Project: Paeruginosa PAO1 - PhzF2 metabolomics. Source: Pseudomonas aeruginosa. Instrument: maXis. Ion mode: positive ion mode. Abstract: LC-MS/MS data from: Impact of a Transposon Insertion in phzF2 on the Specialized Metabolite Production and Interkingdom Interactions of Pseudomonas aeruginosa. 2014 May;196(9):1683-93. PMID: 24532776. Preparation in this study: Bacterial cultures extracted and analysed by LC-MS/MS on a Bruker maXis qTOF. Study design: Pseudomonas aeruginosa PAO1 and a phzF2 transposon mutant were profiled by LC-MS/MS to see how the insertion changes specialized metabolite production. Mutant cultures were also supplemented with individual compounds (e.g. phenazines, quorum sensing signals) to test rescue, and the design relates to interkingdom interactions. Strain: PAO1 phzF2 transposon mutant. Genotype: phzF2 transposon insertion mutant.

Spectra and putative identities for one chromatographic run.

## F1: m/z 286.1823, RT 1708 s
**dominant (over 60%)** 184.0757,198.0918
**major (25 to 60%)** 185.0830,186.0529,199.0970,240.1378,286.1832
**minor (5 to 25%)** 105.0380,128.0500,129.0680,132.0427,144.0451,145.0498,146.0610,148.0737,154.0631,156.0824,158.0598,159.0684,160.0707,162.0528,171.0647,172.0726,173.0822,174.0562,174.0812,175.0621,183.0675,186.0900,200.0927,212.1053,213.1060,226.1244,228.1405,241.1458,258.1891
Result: C18H23NO2, [M+H]+: CCCCCC=CCc1c(C)c(O)c2ccccc2[n+]1[O-] or an isomer (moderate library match).
Assigned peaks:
- 286.1832 = precursor
- 240.1378 = C16H18NO+ (C2H6O lost)
- 226.1244 = C15H16NO+ (C3H8O lost)
- 212.1053 = C14H14NO+ (C4H10O lost)
- 198.0918 = C13H12NO+ (C5H12O lost)
- 186.0900 = C12H12NO+
- 184.0757 = C12H10NO+
- 174.0562 = C10H8NO2+
- 158.0598 = C10H8NO+
- 156.0824 = C11H10N+
- 146.0610 = C9H8NO+
- 144.0451 = C9H6NO+
- 128.0500 = C9H6N+

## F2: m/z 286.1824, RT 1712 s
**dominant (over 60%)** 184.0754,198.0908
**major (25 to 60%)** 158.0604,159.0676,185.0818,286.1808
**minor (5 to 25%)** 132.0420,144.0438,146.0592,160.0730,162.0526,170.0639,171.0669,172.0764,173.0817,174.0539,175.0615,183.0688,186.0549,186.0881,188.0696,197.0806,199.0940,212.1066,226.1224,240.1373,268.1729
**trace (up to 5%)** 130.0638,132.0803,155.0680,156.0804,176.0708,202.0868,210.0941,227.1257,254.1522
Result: C18H23NO2, [M+H]+, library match (level 2). SMILES c12ccccc1c(O)c(C)c(CC=CCCCCC)[n+]2[O-].
Assigned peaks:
- 286.1808 = precursor
- 254.1522 = C17H20NO+ (CH4O lost)
- 240.1373 = C16H18NO+ (C2H6O lost)
- 226.1224 = C15H16NO+ (C3H8O lost)
- 212.1066 = C14H14NO+ (C4H10O lost)
- 202.0868 = C12H12NO2+ (C6H12 lost)
- 198.0908 = C13H12NO+ (C5H12O lost)
- 188.0696 = C11H10NO2+ (piece *Cc1c(C)c(O)c2ccccc2[n+]1[O-])
- 186.0549 = C11H8NO2+
- 184.0754 = C12H10NO+
- 176.0708 = C10H10NO2+ (piece *c1c(C)c(O)c2ccccc2[n+]1[O-])
- 174.0539 = C10H8NO2+ (piece *c1c(C)c(O)c2ccccc2[n+]1[O-])
- 172.0764 = C11H10NO+
- 158.0604 = C10H8NO+
- 156.0804 = C11H10N+
- 146.0592 = C9H8NO+
- 144.0438 = C9H6NO+
- 132.0803 = C9H10N+
- 130.0638 = C9H8N+

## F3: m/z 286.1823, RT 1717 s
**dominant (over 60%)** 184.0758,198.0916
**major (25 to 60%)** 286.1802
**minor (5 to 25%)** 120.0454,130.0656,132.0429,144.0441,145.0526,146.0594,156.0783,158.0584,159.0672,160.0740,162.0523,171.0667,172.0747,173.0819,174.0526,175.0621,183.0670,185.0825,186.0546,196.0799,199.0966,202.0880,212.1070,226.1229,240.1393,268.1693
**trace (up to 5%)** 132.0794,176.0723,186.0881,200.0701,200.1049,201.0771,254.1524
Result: C18H23NO2, [M+H]+, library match (level 2). SMILES CCCCCC=CCc1c(C)c(O)c2ccccc2[n+]1[O-].
Assigned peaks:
- 286.1802 = precursor
- 268.1693 = C18H22NO+ (H2O lost)
- 254.1524 = C17H20NO+ (CH4O lost)
- 240.1393 = C16H18NO+ (C2H6O lost)
- 226.1229 = C15H16NO+ (C3H8O lost)
- 212.1070 = C14H14NO+ (C4H10O lost)
- 202.0880 = C12H12NO2+ (C6H12 lost)
- 198.0916 = C13H12NO+ (C5H12O lost)
- 186.0546 = C11H8NO2+
- 184.0758 = C12H10NO+
- 176.0723 = C10H10NO2+ (piece *c1c(C)c(O)c2ccccc2[n+]1[O-])
- 172.0747 = C11H10NO+
- 146.0594 = C9H8NO+
- 144.0441 = C9H6NO+
- 132.0794 = C9H10N+
- 132.0429 = C8H6NO+
- 130.0656 = C9H8N+
- 120.0454 = C7H6NO+

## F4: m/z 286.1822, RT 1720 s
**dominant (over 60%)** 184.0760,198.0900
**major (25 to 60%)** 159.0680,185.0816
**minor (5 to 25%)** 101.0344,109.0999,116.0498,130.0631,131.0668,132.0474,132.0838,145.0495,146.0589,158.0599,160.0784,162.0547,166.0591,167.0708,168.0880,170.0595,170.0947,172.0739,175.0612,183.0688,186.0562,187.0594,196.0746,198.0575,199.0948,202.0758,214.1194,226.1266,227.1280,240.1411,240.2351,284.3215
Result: [M+H]+ of C18H23NO2; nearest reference CCCCCC=CCc1c(C)c(O)c2ccccc2[n+]1[O-], or a close isomer.
Assigned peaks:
- 198.0900 = C13H12NO+ (C5H12O lost)
- 186.0562 = C11H8NO2+
- 184.0760 = C12H10NO+
- 162.0547 = C9H8NO2+
- 158.0599 = C10H8NO+
- 146.0589 = C9H8NO+
- 116.0498 = C8H6N+

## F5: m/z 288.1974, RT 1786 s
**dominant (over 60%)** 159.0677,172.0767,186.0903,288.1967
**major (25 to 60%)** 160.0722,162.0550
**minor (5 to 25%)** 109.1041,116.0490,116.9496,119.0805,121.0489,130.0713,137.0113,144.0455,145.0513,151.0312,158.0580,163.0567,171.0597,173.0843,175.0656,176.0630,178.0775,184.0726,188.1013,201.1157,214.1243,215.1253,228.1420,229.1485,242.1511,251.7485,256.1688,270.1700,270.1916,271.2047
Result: Composition C18H26NO2+; not identified further. Likely class: Quinolines and derivatives. Confidence 1.00.
Assigned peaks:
- 288.1967 = precursor
- 256.1688 = C17H22NO+ (CH4O lost)
- 214.1243 = C14H16NO+ (C4H10O lost)
- 186.0903 = C12H12NO+
- 172.0767 = C11H10NO+
- 162.0550 = C9H8NO2+
- 144.0455 = C9H6NO+
- 116.0490 = C8H6N+

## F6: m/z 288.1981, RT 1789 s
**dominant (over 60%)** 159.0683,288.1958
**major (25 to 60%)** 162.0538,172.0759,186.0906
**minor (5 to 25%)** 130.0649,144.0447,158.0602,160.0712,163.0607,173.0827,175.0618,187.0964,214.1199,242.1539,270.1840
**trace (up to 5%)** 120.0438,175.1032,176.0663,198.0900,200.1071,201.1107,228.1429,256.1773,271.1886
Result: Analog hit: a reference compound | CCCCCCCCCc1c(C)c(O)c2ccccc2[n+]1[O-] | [M+H]+ | delta -14.0157 | -CH2. Formula C18H25NO2, [M+H]+. The formula is firmer than the structure.
Assigned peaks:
- 288.1958 = precursor
- 270.1840 = C18H24NO+ (H2O lost)
- 242.1539 = C16H20NO+ (C2H6O lost)
- 200.1071 = C13H14NO+ (C5H12O lost)
- 186.0906 = C12H12NO+
- 172.0759 = C11H10NO+
- 162.0538 = C9H8NO2+
- 158.0602 = C10H8NO+
- 144.0447 = C9H6NO+
- 130.0649 = C9H8N+
- 120.0438 = C7H6NO+

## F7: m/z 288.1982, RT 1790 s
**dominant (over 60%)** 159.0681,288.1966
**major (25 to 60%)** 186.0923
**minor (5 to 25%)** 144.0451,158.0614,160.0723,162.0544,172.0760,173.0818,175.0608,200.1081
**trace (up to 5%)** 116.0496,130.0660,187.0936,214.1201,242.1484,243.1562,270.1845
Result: Composition C18H26NO2+; not identified further. Likely class: Quinolines and derivatives. Confidence 1.00.
Assigned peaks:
- 288.1966 = precursor
- 270.1845 = C18H24NO+ (H2O lost)
- 200.1081 = C13H14NO+ (C5H12O lost)
- 186.0923 = C12H12NO+
- 172.0760 = C11H10NO+
- 162.0544 = C9H8NO2+
- 158.0614 = C10H8NO+
- 144.0451 = C9H6NO+

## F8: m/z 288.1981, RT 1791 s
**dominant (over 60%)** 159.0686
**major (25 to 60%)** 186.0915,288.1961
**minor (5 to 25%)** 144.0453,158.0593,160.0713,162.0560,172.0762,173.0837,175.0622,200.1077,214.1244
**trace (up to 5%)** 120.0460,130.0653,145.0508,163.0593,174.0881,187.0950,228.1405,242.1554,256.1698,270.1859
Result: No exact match. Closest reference: a known compound, CCCCCCCCCc1c(C)c(O)c2ccccc2[n+]1[O-] ([M+H]+ 302.2115), shifted by -14.0157 (-CH2). So [M+H]+ of C18H25NO2. Most simply one CH2 fewer (demethylated form or lower homolog), position undetermined. Treat the relationship as a lead only.
Assigned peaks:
- 288.1961 = precursor
- 270.1859 = C18H24NO+ (H2O lost)
- 256.1698 = C17H22NO+ (CH4O lost)
- 242.1554 = C16H20NO+ (C2H6O lost)
- 228.1405 = C15H18NO+ (C3H8O lost)
- 214.1244 = C14H16NO+ (C4H10O lost)
- 200.1077 = C13H14NO+ (C5H12O lost)
- 186.0915 = C12H12NO+
- 172.0762 = C11H10NO+
- 162.0560 = C9H8NO2+
- 158.0593 = C10H8NO+
- 144.0453 = C9H6NO+
- 130.0653 = C9H8N+
- 120.0460 = C7H6NO+

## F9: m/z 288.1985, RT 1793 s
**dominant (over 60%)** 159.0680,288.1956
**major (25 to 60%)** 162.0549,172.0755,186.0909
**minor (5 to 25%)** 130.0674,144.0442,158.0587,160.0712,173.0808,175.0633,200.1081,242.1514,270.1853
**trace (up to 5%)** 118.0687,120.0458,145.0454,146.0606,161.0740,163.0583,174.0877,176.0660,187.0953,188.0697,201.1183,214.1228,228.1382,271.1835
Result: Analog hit: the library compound | CCCCCCCCCc1c(C)c(O)c2ccccc2[n+]1[O-] | [M+H]+ | delta -14.0157 | -CH2. Ion C18H26NO2+, neutral C18H25NO2. The formula is firmer than the structure.
Assigned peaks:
- 288.1956 = precursor
- 270.1853 = C18H24NO+ (H2O lost)
- 228.1382 = C15H18NO+ (C3H8O lost)
- 214.1228 = C14H16NO+ (C4H10O lost)
- 200.1081 = C13H14NO+ (C5H12O lost)
- 188.0697 = C11H10NO2+
- 186.0909 = C12H12NO+
- 172.0755 = C11H10NO+
- 162.0549 = C9H8NO2+
- 158.0587 = C10H8NO+
- 146.0606 = C9H8NO+
- 144.0442 = C9H6NO+
- 120.0458 = C7H6NO+

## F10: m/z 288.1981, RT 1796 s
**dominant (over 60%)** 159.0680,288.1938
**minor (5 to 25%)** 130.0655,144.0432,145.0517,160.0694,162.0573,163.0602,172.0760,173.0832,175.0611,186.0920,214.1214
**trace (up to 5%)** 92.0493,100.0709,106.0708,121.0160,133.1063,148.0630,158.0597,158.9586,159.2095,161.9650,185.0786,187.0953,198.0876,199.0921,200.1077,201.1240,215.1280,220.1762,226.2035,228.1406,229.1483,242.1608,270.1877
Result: Level 3: related to the [M+H]+ ion of a known compound, CCCCCCCCCc1c(C)c(O)c2ccccc2[n+]1[O-], with -CH2 (-14.0157 Da). That gives C18H25NO2 ([M+H]+). The formula is firmer than the structure.
Assigned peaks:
- 288.1938 = precursor
- 270.1877 = C18H24NO+ (H2O lost)
- 228.1406 = C15H18NO+ (C3H8O lost)
- 214.1214 = C14H16NO+ (C4H10O lost)
- 200.1077 = C13H14NO+ (C5H12O lost)
- 186.0920 = C12H12NO+
- 172.0760 = C11H10NO+
- 158.0597 = C10H8NO+
- 144.0432 = C9H6NO+
- 130.0655 = C9H8N+

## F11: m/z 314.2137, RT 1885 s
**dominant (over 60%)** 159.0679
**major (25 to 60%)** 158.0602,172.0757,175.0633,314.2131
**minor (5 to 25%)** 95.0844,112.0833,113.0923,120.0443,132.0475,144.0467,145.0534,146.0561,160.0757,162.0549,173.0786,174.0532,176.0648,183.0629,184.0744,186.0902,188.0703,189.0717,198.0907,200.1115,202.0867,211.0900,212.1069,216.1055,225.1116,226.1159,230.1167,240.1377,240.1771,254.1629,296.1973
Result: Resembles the [M+H]+ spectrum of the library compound (CCCCCC=CCc1c(C)c(O)c2ccccc2[n+]1[O-], m/z 286.1802); the precursor differs by +C2H4. That gives C20H27NO2 ([M+H]+). The formula is firmer than the structure.
Assigned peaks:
- 314.2131 = precursor
- 240.1377 = C16H18NO+ (C4H10O lost)
- 230.1167 = C14H16NO2+ (C6H12 lost)
- 212.1069 = C14H14NO+
- 202.0867 = C12H12NO2+
- 198.0907 = C13H12NO+
- 188.0703 = C11H10NO2+
- 186.0902 = C12H12NO+
- 184.0744 = C12H10NO+
- 172.0757 = C11H10NO+
- 162.0549 = C9H8NO2+
- 160.0757 = C10H10NO+
- 158.0602 = C10H8NO+
- 120.0443 = C7H6NO+

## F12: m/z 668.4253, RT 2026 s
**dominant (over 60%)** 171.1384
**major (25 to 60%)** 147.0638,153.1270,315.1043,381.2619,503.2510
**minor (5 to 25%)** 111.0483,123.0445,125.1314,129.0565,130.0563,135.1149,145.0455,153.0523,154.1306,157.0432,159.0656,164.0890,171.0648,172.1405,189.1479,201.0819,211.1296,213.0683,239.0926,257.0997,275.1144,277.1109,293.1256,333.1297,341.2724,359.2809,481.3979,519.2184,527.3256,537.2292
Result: Composition C32H62NO13+; not identified further. Confidence 0.92.
Assigned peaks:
- 359.2809 = C20H39O5+
- 275.1144 = C12H19O7+
- 257.0997 = C12H17O6+
- 239.0926 = C12H15O5+
- 213.0683 = C17H9+
- 189.1479 = C10H21O3+
- 171.1384 = C10H19O2+
- 171.0648 = C8H11O4+
- 159.0656 = C7H11O4+
- 153.1270 = C10H17O+
- 147.0638 = C6H11O4+
- 125.1314 = C9H17+
- 123.0445 = C7H7O2+

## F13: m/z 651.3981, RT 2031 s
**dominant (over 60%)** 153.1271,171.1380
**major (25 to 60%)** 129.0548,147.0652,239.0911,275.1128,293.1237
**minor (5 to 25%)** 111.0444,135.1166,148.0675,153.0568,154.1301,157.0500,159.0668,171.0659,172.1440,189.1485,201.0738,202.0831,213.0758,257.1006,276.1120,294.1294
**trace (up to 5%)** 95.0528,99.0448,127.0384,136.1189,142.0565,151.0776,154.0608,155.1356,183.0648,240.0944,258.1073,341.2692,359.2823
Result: C32H59O13+; most likely C32H58O13 as [M+H]+. No structure assigned. Likely class: Fatty Acyls. Confidence 0.99.
Assigned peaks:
- 359.2823 = C20H39O5+
- 293.1237 = C12H21O8+
- 275.1128 = C12H19O7+
- 257.1006 = C12H17O6+
- 239.0911 = C12H15O5+
- 213.0758 = C10H13O5+
- 189.1485 = C10H21O3+
- 171.1380 = C10H19O2+
- 171.0659 = C8H11O4+
- 159.0668 = C7H11O4+
- 157.0500 = C7H9O4+
- 153.1271 = C10H17O+
- 147.0652 = C6H11O4+
- 135.1166 = C10H15+
- 129.0548 = C6H9O3+
- 127.0384 = C6H7O3+
- 111.0444 = C6H7O2+
- 99.0448 = C5H7O2+
Structure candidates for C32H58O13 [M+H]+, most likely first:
- Rha-Rha-C10-C10, CCCCCCCC(CC(=O)O)OC(=O)CC(CCCCCCC)OC1OC(C)C(O)C(O)C1OC1OC(C)C(O)C(O)C1O, p=0.49
- CCCCCCCC(CC(=O)O)OC(=O)CC(CCCCCCC)OC1OC(C)C(O)C(OC2OC(C)C(O)C(O)C2O)C1O, p=0.08
- none of these, p=0.43

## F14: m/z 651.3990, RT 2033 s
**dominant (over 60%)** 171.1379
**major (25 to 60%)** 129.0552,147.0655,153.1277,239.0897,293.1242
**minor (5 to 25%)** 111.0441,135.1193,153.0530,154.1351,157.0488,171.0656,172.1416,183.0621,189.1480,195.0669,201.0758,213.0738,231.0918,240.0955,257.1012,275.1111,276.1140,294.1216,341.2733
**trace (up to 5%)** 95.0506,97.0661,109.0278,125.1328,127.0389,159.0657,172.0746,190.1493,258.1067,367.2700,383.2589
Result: C32H59O13+; most likely C32H58O13 as [M+H]+. No structure assigned. Likely class: Fatty Acyls. Confidence 0.99.
Assigned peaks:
- 367.2700 = C18H39O7+
- 293.1242 = C12H21O8+
- 275.1111 = C12H19O7+
- 257.1012 = C12H17O6+
- 239.0897 = C12H15O5+
- 213.0738 = C10H13O5+
- 201.0758 = C9H13O5+
- 195.0669 = C10H11O4+
- 189.1480 = C10H21O3+
- 171.1379 = C10H19O2+
- 171.0656 = C8H11O4+
- 157.0488 = C7H9O4+
- 153.1277 = C10H17O+
- 147.0655 = C6H11O4+
- 129.0552 = C6H9O3+
- 127.0389 = C6H7O3+
- 111.0441 = C6H7O2+
- 97.0661 = C6H9O+
Structure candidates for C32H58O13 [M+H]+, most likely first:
- Rha-Rha-C10-C10, CCCCCCCC(CC(=O)O)OC(=O)CC(CCCCCCC)OC1OC(C)C(O)C(O)C1OC1OC(C)C(O)C(O)C1O, p=0.49
- CCCCCCCC(CC(=O)O)OC(=O)CC(CCCCCCC)OC1OC(C)C(O)C(OC2OC(C)C(O)C(O)C2O)C1O, p=0.08
- none of these, p=0.43

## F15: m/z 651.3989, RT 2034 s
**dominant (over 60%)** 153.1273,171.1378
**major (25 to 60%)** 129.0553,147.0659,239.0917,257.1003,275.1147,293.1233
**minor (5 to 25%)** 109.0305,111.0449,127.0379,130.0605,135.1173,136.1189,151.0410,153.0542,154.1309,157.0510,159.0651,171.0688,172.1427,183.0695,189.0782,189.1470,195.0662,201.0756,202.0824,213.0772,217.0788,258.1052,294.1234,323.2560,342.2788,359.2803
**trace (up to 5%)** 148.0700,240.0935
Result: C32H59O13+; most likely C32H58O13 as [M+H]+. No structure assigned. Likely class: Fatty Acyls. Confidence 0.98.
Assigned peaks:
- 359.2803 = C20H39O5+
- 323.2560 = C20H35O3+
- 293.1233 = C12H21O8+
- 275.1147 = C12H19O7+
- 257.1003 = C12H17O6+
- 239.0917 = C12H15O5+
- 213.0772 = C10H13O5+
- 201.0756 = C9H13O5+
- 195.0662 = C10H11O4+
- 189.1470 = C10H21O3+
- 171.1378 = C10H19O2+
- 159.0651 = C7H11O4+
- 157.0510 = C7H9O4+
- 153.1273 = C10H17O+
- 153.0542 = C8H9O3+
- 147.0659 = C6H11O4+
- 135.1173 = C10H15+
- 129.0553 = C6H9O3+
- 127.0379 = C6H7O3+
- 111.0449 = C6H7O2+
Structure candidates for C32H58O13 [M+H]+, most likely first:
- Rha-Rha-C10-C10, CCCCCCCC(CC(=O)O)OC(=O)CC(CCCCCCC)OC1OC(C)C(O)C(O)C1OC1OC(C)C(O)C(O)C1O, p=0.49
- CCCCCCCC(CC(=O)O)OC(=O)CC(CCCCCCC)OC1OC(C)C(O)C(OC2OC(C)C(O)C(O)C2O)C1O, p=0.08
- none of these, p=0.43

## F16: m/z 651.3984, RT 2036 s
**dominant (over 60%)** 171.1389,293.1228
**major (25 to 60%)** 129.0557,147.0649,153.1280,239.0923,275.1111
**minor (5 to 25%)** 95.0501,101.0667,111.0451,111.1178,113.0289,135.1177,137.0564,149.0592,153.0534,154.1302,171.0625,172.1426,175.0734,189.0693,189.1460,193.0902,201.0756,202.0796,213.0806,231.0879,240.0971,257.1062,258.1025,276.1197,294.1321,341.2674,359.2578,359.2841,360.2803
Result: C32H59O13+; most likely C32H58O13 as [M+H]+. No structure assigned. Likely class: Fatty Acyls. Confidence 0.97.
Assigned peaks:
- 341.2674 = C20H37O4+
- 293.1228 = C12H21O8+
- 275.1111 = C12H19O7+
- 239.0923 = C12H15O5+
- 231.0879 = C10H15O6+
- 201.0756 = C9H13O5+
- 189.0693 = C15H9+
- 171.1389 = C10H19O2+
- 153.1280 = C10H17O+
- 153.0534 = C8H9O3+
- 149.0592 = C9H9O2+
- 147.0649 = C6H11O4+
- 135.1177 = C10H15+
- 129.0557 = C6H9O3+
- 111.1178 = C8H15+
- 111.0451 = C6H7O2+
- 95.0501 = C6H7O+
Structure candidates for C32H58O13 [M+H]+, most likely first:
- Rha-Rha-C10-C10, CCCCCCCC(CC(=O)O)OC(=O)CC(CCCCCCC)OC1OC(C)C(O)C(O)C1OC1OC(C)C(O)C(O)C1O, p=0.49
- CCCCCCCC(CC(=O)O)OC(=O)CC(CCCCCCC)OC1OC(C)C(O)C(OC2OC(C)C(O)C(O)C2O)C1O, p=0.08
- none of these, p=0.43

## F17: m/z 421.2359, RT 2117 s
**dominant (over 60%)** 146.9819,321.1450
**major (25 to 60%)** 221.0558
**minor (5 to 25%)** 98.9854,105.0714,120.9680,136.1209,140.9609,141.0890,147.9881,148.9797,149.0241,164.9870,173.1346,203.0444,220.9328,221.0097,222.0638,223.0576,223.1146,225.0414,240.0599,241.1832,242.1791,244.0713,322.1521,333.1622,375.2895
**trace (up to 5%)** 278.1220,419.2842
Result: C18H39NaO7P+; most likely C18H39O7P as [M+Na]+. No structure assigned. Likely class: Organic phosphoric acids and derivatives. Confidence 0.95.
Assigned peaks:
- 321.1450 = C12H27NaO6P+
- 203.0444 = C6H13NaO4P+
- 146.9819 = C2H5NaO4P+
- 141.0890 = C6H14NaO2+
- 120.9680 = C2H2O4P+
- 105.0714 = C8H9+
Structure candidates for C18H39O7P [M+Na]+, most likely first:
- Tri(butoxyethyl)phosphate, CCCCOCCOP(=O)(OCCOCCCC)OCCOCCCC, p=0.16
- none of these, p=0.84

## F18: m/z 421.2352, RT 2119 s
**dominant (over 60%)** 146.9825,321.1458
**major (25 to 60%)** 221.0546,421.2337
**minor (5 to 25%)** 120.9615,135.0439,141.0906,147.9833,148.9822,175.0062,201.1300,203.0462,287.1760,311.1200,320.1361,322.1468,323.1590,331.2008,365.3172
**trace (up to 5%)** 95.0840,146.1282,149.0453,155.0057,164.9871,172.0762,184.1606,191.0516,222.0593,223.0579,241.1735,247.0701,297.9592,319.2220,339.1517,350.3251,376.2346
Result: C18H39NaO7P+; most likely C18H39O7P as [M+Na]+. No structure assigned. Likely class: Organic phosphoric acids and derivatives. Confidence 0.95.
Assigned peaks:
- 421.2337 = precursor
- 321.1458 = C12H27NaO6P+
- 247.0701 = C8H17NaO5P+
- 221.0546 = C6H15NaO5P+
- 146.9825 = C2H5NaO4P+
- 141.0906 = C8H13O2+
- 135.0439 = C8H7O2+
Structure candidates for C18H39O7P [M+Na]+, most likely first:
- Tri(butoxyethyl)phosphate, CCCCOCCOP(=O)(OCCOCCCC)OCCOCCCC, p=0.16
- none of these, p=0.84
